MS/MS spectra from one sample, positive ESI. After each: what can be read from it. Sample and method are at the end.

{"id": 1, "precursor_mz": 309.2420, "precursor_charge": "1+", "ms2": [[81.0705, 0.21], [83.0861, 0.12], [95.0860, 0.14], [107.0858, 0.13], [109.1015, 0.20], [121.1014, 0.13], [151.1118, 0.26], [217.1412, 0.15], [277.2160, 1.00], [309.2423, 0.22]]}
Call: Ion formula C19H33O3+; adduct and structure open. Class: Fatty Acyls. Observed at 660 s.
Peak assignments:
- 81.0705 C6H9+
- 83.0861 C6H11+
- 95.0860 C7H11+
- 107.0858 C8H11+
- 109.1015 C8H13+
- 121.1014 C9H13+
- 151.1118 C10H15O+
- 277.2160 C18H29O2+ (CH4O lost)
- 309.2423 C19H33O3+ (precursor)

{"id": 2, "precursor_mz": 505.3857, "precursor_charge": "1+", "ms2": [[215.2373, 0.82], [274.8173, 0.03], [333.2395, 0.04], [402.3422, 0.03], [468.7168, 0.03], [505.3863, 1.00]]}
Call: Unknown. Observed at 770 s.

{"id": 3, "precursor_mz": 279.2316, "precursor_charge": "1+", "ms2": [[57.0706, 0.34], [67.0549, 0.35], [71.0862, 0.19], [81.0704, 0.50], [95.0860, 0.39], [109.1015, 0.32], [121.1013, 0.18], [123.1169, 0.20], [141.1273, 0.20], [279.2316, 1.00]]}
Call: Ion formula C18H31O2+; adduct and structure open. Observed at 666 s.
Peak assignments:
- 57.0706 C4H9+
- 67.0549 C5H7+
- 71.0862 C5H11+
- 81.0704 C6H9+
- 95.0860 C7H11+
- 109.1015 C8H13+
- 121.1013 C9H13+
- 123.1169 C9H15+
- 141.1273 C9H17O+
- 279.2316 C18H31O2+ (precursor)

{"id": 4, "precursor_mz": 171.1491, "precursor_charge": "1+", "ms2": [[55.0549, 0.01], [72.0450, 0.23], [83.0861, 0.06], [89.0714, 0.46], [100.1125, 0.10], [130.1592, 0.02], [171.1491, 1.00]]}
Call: Likely formula C9H18N2O ([M+H]+, ion C9H19N2O+). Observed at 803 s.
Peak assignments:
- 72.0450 C3H6NO+ (C6H13N lost)
- 83.0861 C6H11+ (C3H8N2O lost)
- 89.0714 C3H9N2O+ (C6H10 lost)
- 100.1125 C6H14N+ (C3H5NO lost)
- 171.1491 C9H19N2O+ (precursor)

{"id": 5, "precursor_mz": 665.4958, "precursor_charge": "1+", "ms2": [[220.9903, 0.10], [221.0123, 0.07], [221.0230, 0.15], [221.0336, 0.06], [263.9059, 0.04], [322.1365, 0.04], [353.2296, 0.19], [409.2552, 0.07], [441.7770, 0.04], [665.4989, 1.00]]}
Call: No confident match or formula. Observed at 766 s.

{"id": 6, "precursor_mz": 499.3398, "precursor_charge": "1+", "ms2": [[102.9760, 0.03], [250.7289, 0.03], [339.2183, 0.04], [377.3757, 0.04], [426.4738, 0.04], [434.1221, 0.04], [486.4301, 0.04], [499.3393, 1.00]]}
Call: No confident match or formula. Observed at 828 s.

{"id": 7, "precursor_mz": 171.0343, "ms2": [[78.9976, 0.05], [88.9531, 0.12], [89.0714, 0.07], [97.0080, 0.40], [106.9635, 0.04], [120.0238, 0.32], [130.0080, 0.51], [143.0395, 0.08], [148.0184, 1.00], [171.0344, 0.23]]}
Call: No annotation. Observed at 858 s.

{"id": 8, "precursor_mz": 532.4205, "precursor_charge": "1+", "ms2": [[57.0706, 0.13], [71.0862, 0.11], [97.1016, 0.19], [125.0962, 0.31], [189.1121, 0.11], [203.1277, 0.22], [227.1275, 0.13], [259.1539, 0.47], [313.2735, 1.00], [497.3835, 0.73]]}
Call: Likely formula C29H54O7 ([M+NH4]+, ion C29H58NO7+). Class: Glycerolipids. Observed at 739 s.
Structure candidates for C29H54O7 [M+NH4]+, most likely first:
- CCCCCCCCCCCCCCCC(=O)OCC(CO)OC(=O)CCCCCCCC(=O)OC (in silico) (0.05)
- CCCCCCCCCCCCCCCC(=O)OC(CO)COC(=O)CCCCCCCC(=O)OC (in silico) (0.05)
- something else (0.90)
Peak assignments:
- 57.0706 C4H9+
- 71.0862 C5H11+
- 97.1016 C7H13+
- 125.0962 C8H13O+
- 189.1121 C9H17O4+
- 203.1277 C10H19O4+
- 227.1275 C12H19O4+
- 259.1539 C13H23O5+
- 313.2735 C19H37O3+
- 497.3835 C29H53O6+ (H2O + NH3 lost)

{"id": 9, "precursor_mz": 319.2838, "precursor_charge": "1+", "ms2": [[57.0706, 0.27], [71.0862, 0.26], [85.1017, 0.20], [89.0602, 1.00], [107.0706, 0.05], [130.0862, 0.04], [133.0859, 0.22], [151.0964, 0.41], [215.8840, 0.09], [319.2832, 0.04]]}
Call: Neutral formula C18H38O4 ([M+H]+); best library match Triethylene Glycol Monododecyl Ether, SMILES CCCCCCCCCCCCOCCOCCOCCO. Branching and double-bond position are not determined by this spectrum. Observed at 654 s.
Peak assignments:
- 57.0706 C4H9+
- 71.0862 C5H11+
- 85.1017 C6H13+
- 107.0706 C4H11O3+
- 151.0964 C6H15O4+
- 319.2832 C18H39O4+ (precursor)

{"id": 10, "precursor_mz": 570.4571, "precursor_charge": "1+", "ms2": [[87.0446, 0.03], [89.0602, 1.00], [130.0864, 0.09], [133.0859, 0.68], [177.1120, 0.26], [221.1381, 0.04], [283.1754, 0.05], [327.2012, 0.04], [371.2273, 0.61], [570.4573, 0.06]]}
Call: Likely formula C29H60O9 ([M+NH4]+, ion C29H64NO9+). Class: Organooxygen compounds. Observed at 660 s.
Structure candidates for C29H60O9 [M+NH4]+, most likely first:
- CCCCCCCCCCCC(C)OCCOCCOCCOCCOCCOCCOCCOCCO (0.26)
- CCCCCCCCCCCCCOCCOCCOCCOCCOCCOCCOCCOCCO (0.14)
- CCCCCCCCCCC(CC)OCCOCCOCCOCCOCCOCCOCCOCCO (in silico) (0.04)
- CCCCCCC(CCCCCC)OCCOCCOCCOCCOCCOCCOCCOCCO (in silico) (0.03)
- something else (0.53)
Peak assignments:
- 89.0602 C4H9O2+
- 133.0859 C6H13O3+
- 177.1120 C8H17O4+
- 221.1381 C10H21O5+
- 283.1754 C12H27O7+
- 327.2012 C14H31O8+
- 371.2273 C16H35O9+
- 570.4573 C29H64NO9+ (precursor)

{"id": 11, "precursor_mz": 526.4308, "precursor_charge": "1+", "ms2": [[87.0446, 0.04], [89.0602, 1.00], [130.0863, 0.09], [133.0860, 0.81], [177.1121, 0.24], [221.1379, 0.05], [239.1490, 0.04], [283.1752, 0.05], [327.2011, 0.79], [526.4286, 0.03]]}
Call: Likely formula C27H56O8 ([M+NH4]+, ion C27H60NO8+). Class: Organooxygen compounds. Observed at 661 s.
Structure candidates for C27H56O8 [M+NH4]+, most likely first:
- CCCCCCCCCCCCCOCCOCCOCCOCCOCCOCCOCCO (0.19)
- CCCCCCCCCCCC(C)OCCOCCOCCOCCOCCOCCOCCO (in silico) (0.10)
- something else (0.71)
Peak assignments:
- 87.0446 C4H7O2+
- 239.1490 C10H23O6+
- 283.1752 C12H27O7+
- 327.2011 C14H31O8+
- 526.4286 C27H60NO8+ (precursor)

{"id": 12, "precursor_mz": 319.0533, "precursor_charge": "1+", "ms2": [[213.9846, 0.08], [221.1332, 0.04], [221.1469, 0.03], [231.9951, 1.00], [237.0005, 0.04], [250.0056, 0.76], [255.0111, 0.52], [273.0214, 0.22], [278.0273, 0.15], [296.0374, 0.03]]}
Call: Not annotated. Observed at 868 s.

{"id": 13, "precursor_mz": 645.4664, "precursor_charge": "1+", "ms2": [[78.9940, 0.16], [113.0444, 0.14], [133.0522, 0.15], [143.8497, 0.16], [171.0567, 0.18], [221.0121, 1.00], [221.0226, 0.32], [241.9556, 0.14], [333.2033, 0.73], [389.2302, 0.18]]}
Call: No confident match or formula. Observed at 800 s.

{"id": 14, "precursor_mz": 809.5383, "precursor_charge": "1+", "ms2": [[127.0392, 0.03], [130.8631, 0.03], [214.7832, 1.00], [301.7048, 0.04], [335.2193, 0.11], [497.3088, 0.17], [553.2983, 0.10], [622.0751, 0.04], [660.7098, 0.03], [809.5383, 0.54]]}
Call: No annotation. Observed at 763 s.

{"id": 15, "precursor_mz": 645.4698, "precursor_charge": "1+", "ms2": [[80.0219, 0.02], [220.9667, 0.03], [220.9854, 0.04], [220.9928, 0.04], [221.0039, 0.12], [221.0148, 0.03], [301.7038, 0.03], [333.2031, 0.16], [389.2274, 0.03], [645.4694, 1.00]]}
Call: Not annotated. Observed at 829 s.

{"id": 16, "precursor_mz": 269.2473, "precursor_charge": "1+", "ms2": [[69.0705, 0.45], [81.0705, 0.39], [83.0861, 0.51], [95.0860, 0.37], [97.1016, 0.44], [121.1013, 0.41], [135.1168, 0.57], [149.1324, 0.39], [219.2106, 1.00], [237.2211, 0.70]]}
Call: Ion formula C17H33O2+; adduct and structure open. Class: Fatty Acyls. Observed at 664 s.
Structure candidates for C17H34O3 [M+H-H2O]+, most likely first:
- methyl 7-hydroxyhexadecanoate, CCCCCCCCCC(O)CCCCCC(=O)OC (0.07)
- methyl 10-hydroxyhexadecanoate, CCCCCCC(O)CCCCCCCCC(=O)OC (0.07)
- methyl 8-hydroxyhexadecanoate, CCCCCCCCC(O)CCCCCCC(=O)OC (0.06)
- methyl 6-hydroxyhexadecanoate, CCCCCCCCCCC(O)CCCCC(=O)OC (0.05)
- methyl 9-hydroxyhexadecanoate, CCCCCCCC(O)CCCCCCCC(=O)OC (0.03)
- something else (0.72)
Peak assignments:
- 69.0705 C5H9+
- 81.0705 C6H9+
- 83.0861 C6H11+
- 95.0860 C7H11+
- 97.1016 C7H13+
- 121.1013 C9H13+
- 135.1168 C10H15+
- 219.2106 C16H27+ (CH6O2 lost)
- 237.2211 C16H29O+ (CH4O lost)

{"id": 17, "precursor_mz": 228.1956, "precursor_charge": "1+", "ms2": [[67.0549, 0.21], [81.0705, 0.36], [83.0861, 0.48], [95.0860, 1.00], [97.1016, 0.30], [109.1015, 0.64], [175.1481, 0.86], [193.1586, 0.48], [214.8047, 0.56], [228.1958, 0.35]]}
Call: Ion formula C13H26NO2+; adduct and structure open. Observed at 702 s.
Peak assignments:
- 67.0549 C5H7+
- 81.0705 C6H9+
- 83.0861 C6H11+
- 95.0860 C7H11+
- 97.1016 C7H13+
- 109.1015 C8H13+
- 175.1481 C13H19+ (2 H2O + NH3 lost)
- 193.1586 C13H21O+ (H2O + NH3 lost)
- 228.1958 C13H26NO2+ (precursor)

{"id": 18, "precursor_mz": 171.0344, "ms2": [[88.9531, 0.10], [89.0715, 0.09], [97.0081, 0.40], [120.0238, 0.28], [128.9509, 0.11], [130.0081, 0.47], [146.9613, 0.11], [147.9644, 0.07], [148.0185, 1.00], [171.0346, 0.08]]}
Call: No annotation. Observed at 876 s.

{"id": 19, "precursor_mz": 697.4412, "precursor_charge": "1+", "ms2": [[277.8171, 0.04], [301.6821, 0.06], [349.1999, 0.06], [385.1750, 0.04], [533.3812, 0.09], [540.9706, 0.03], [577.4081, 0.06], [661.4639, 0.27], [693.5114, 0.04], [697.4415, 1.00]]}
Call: Not annotated. Observed at 775 s.

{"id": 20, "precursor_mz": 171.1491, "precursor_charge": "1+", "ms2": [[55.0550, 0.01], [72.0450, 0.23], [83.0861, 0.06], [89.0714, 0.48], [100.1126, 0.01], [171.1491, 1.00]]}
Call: Likely formula C9H18N2O ([M+H]+, ion C9H19N2O+). Observed at 710 s.
Structure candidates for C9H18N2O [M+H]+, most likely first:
- 3-Cyclohexyl-1,1-dimethylurea, CN(C)C(=O)NC1CCCCC1 (0.28)
- something else (0.72)
Peak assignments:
- 72.0450 C3H6NO+ (C6H13N lost)
- 83.0861 C6H11+ (C3H8N2O lost)
- 89.0714 C3H9N2O+ (C6H10 lost)
- 171.1491 C9H19N2O+ (precursor)

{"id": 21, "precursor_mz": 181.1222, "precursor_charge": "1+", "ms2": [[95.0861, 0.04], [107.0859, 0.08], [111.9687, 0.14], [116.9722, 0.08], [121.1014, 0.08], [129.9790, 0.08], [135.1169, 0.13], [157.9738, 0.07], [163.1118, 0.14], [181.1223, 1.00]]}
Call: Ion formula C11H17O2+; adduct and structure open. Observed at 909 s.
Structure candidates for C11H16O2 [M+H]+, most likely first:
- Dihydroactinidiolide, CC1(C)CCCC2(C)OC(=O)C=C12 (0.35)
- something else (0.65)
Peak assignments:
- 95.0861 C7H11+ (C4H6O2 lost)
- 107.0859 C8H11+ (C3H6O2 lost)
- 121.1014 C9H13+ (C2H4O2 lost)
- 135.1169 C10H15+ (CH2O2 lost)
- 163.1118 C11H15O+ (H2O lost)
- 181.1223 C11H17O2+ (precursor)

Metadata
Source given for the study: environmental samples
Extract: PPL solid-phase extraction
Material: algae extract 45% in marine DOM
Method: laboratory 8
Dataset: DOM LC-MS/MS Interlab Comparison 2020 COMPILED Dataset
